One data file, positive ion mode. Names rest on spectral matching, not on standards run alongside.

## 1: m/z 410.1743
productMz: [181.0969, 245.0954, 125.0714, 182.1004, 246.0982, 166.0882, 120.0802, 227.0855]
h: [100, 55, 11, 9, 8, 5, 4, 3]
assignment: ["C9H13N2O2+", null, "C6H9N2O+", null, null, "C6H16NO2S+", null, null]
ID: Likely formula C19H27N3O5S ([M+H]+, ion C19H28N3O5S+). Class: Polypeptides. Confidence 0.97. Retention 32 s.
Chance of each structure for C19H27N3O5S [M+H]+: CS(=O)CCC(NC(=O)C1CCCN1)C(=O)NC(Cc1ccccc1)C(=O)O (in silico) 0.15; CS(=O)CCC(N)C(=O)N1CCCC1C(=O)NC(Cc1ccccc1)C(=O)O (in silico) 0.05; other 0.80

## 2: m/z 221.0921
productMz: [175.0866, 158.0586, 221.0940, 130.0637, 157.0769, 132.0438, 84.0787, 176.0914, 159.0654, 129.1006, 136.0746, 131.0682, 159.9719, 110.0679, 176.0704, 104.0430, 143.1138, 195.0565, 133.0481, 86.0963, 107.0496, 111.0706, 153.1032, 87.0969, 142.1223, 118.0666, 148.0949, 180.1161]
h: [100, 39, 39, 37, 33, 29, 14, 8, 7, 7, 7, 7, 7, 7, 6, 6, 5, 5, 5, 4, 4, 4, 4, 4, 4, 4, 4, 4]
assignment: ["C10H11N2O+", "C10H8NO+", "precursor", "C9H8N+", "C10H9N2+", "C8H6NO+", null, null, null, null, "C8H10NO+", null, null, null, "C10H10NO2+", null, null, null, null, null, "C7H7O+", null, null, null, null, null, null, null]
ID: Likely formula C11H12N2O3 ([M+H]+, ion C11H13N2O3+). Confidence 0.81. Retention 36 s.
Chance of each structure: Oxindolylalanine, NC(CC1C(=O)Nc2ccccc21)C(=O)O as [M+H]+ 0.10; 2-hydroxy-tryptophan, NC(Cc1c(O)[nH]c2ccccc12)C(=O)O as [M+H]+ 0.06; NC(Cc1cccc(CC(=O)NO)c1)C(=O)O as [M+H-H2O]+ 0.03; other 0.81

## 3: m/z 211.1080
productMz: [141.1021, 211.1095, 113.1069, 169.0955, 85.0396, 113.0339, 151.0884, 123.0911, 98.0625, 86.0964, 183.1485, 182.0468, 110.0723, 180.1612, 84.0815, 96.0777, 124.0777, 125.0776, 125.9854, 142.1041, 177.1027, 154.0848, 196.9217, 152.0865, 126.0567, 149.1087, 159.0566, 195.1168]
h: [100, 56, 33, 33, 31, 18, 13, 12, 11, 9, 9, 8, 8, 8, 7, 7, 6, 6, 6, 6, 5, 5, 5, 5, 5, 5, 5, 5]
assignment: ["C7H13N2O+", "precursor", "C6H13N2+", "C8H13N2O2+", "C3H5N2O+", "C4H5N2O2+", null, "C7H11N2+", null, "C5H12N+", null, null, null, null, "C5H10N+", null, null, null, null, null, null, "C8H12NO2+", null, null, null, null, null, null]
ID: Composition C10H15N2O3+; not identified further. Possibly formed in the source. Confidence 0.99. Retention 45 s.

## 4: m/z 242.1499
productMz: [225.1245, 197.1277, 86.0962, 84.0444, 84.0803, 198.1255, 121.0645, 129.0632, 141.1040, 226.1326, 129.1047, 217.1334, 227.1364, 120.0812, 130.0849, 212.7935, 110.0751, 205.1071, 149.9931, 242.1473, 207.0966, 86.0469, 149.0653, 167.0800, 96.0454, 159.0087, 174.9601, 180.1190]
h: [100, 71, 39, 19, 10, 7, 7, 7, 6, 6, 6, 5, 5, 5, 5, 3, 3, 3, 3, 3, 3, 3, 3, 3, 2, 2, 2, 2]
assignment: ["C11H17N2O3+", "C10H17N2O2+", "C5H12N+", "C4H6NO+", "C5H10N+", null, "C8H9O+", null, null, null, null, null, null, "C8H10N+", "C6H12NO2+", null, null, null, null, "precursor", null, null, null, null, null, null, null, null]
ID: Composition C11H20N3O3+; not identified further. Class: Carboxylic acids and derivatives. Confidence 1.00. Retention 67 s.

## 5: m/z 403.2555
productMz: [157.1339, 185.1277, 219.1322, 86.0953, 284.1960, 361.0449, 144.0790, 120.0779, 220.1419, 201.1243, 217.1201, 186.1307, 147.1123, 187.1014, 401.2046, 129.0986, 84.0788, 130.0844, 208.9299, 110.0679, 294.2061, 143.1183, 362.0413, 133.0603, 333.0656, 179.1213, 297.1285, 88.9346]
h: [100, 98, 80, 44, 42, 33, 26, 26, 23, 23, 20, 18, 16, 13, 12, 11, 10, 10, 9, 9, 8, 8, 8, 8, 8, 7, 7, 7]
assignment: ["C8H17N2O+", "C9H17N2O2+", "C9H19N2O4+", "C5H12N+", "C14H26N3O3+", null, "C10H10N+", null, null, "C9H17N2O3+", null, null, "C6H15N2O2+", null, null, null, null, null, null, null, "C17H28NO3+", "C7H15N2O+", null, "C4H9N2O3+", null, null, null, null]
ID: Likely formula C18H34N4O6 ([M+H]+, ion C18H35N4O6+). Confidence 0.92. Retention 92 s.

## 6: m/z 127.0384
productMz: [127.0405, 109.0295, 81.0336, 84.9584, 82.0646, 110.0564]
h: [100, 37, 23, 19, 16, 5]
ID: Unknown. Retention 111 s.

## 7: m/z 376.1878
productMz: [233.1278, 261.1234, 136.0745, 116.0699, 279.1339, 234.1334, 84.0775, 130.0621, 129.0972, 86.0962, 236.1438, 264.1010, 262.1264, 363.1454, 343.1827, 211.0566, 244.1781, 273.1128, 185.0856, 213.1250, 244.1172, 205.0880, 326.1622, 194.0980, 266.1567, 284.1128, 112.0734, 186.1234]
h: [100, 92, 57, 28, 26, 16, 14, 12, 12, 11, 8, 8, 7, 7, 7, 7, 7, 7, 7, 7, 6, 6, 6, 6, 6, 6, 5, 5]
assignment: ["C13H17N2O2+", "C14H17N2O3+", "C8H10NO+", "C5H10NO2+", "C14H19N2O4+", null, null, null, null, "C5H12N+", "C17H18N+", "C17H14NO2+", null, null, null, null, null, "C16H17O4+", null, null, "C11H18NO5+", null, null, null, null, null, null, "C8H16N3O2+"]
ID: Likely formula C19H25N3O5 ([M+H]+, ion C19H26N3O5+). Confidence 0.90. Retention 128 s.
Chance of each structure for C19H25N3O5 [M+H]+: Pro-Tyr-Pro, O=C(NC(Cc1ccc(O)cc1)C(=O)N1CCCC1C(=O)O)C1CCCN1 0.42; Tyr-Pro-Pro, NC(Cc1ccc(O)cc1)C(=O)N1CCCC1C(=O)N1CCCC1C(=O)O 0.04; other 0.54

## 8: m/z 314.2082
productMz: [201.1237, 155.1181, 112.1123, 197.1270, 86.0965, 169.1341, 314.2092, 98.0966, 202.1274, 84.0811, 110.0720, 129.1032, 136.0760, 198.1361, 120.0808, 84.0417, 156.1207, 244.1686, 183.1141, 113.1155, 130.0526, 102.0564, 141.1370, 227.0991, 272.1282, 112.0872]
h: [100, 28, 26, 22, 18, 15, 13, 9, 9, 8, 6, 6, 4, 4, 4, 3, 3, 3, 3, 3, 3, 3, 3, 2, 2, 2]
assignment: ["C9H17N2O3+", "C8H15N2O+", "C7H14N+", "C10H17N2O2+", "C5H12N+", "C9H17N2O+", "precursor", "C6H12N+", null, "C5H10N+", "C5H8N3+", "C6H13N2O+", null, null, null, null, null, null, null, null, null, null, null, null, null, null]
ID: Composition C15H28N3O4+; not identified further. Confidence 0.97. Retention 139 s.

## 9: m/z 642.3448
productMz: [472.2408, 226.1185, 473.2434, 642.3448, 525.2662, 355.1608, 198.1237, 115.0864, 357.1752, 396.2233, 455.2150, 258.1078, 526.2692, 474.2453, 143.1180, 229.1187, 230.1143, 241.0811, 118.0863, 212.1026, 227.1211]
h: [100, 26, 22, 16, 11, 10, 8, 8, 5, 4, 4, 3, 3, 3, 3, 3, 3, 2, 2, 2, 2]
assignment: [null, "C10H16N3O3+", null, "precursor", null, null, "C9H16N3O2+", "C5H11N2O+", null, null, null, null, null, null, null, null, null, null, null, null, null]
ID: Likely formula C28H47N7O10 ([M+H]+, ion C28H48N7O10+). Confidence 0.98. Retention 146 s.

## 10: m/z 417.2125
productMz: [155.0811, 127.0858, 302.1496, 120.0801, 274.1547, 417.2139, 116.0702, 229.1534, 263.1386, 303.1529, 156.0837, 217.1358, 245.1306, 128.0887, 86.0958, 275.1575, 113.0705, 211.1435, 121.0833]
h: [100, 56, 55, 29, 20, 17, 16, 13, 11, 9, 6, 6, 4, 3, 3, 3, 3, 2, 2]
assignment: ["C7H11N2O2+", "C6H11N2O+", "C16H20N3O3+", "C8H10N+", "C15H20N3O2+", "precursor", "C5H10NO2+", "C11H21N2O3+", "C14H19N2O3+", null, null, null, null, null, null, null, null, null, null]
ID: Likely formula C21H28N4O5 ([M+H]+, ion C21H29N4O5+). Confidence 0.98. Retention 149 s.
Chance of each structure for C21H28N4O5 [M+H]+: NCC(=O)N1CCCC1C(=O)NC(Cc1ccccc1)C(=O)N1CCCC1C(=O)O (in silico) 0.16; other 0.84

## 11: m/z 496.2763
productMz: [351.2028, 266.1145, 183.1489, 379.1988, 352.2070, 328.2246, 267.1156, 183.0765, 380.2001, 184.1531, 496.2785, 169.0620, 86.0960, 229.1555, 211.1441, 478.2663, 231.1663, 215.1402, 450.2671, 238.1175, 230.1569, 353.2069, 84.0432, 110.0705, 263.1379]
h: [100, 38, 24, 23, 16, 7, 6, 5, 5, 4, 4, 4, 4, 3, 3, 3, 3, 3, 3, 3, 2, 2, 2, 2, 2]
assignment: [null, null, "C10H19N2O+", "C18H27N4O5+", null, null, null, "C8H11N2O3+", null, null, "precursor", null, null, null, null, null, null, null, null, null, null, null, null, null, null]
ID: Likely formula C23H37N5O7 ([M+H]+, ion C23H38N5O7+). Class: Polypeptides. Confidence 0.97. Retention 155 s.
Chance of each structure for C23H37N5O7 [M+H]+: CCC(C)C(NC(=O)C1CCCN1C(=O)CNC(=O)C1CCC(=O)N1)C(=O)NC(C(=O)O)C(C)C (in silico) 0.15; CC(C)CC(NC(=O)C1CCCN1C(=O)CNC(=O)C1CCC(=O)N1)C(=O)NC(C(=O)O)C(C)C (in silico) 0.04; other 0.81

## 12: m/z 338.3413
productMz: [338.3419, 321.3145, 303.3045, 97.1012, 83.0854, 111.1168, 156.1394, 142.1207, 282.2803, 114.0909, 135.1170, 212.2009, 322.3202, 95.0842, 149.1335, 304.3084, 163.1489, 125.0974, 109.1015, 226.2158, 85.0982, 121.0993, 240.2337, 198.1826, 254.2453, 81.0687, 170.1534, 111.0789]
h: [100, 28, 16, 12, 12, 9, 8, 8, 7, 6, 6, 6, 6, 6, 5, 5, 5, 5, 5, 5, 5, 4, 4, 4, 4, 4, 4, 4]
assignment: ["precursor", "C22H41O+", "C22H39+", "C7H13+", "C6H11+", "C8H15+", "C9H18NO+", "C8H16NO+", "C18H36NO+", "C6H12NO+", "C10H15+", "C13H26NO+", null, "C7H11+", "C11H17+", null, "C12H19+", "C8H13O+", "C8H13+", "C14H28NO+", null, "C9H13+", "C15H30NO+", null, "C16H32NO+", "C6H9+", "C10H20NO+", "C7H11O+"]
ID: [M+H]+ of FA 22:1 amide, C22H43NO; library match, given at the level the spectrum supports. Double-bond position and branching are not determined. Compound class: fatty acid amide. Retention 471 s.

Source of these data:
Source given for the study: Escherichia coli
Mass spectrometer: maXis 4G
Preparation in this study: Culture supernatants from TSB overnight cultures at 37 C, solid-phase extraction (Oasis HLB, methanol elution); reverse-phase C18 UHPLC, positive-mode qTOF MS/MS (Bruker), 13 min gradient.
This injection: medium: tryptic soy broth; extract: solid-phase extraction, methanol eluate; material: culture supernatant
Dataset: AMG Bloom Attack
Repository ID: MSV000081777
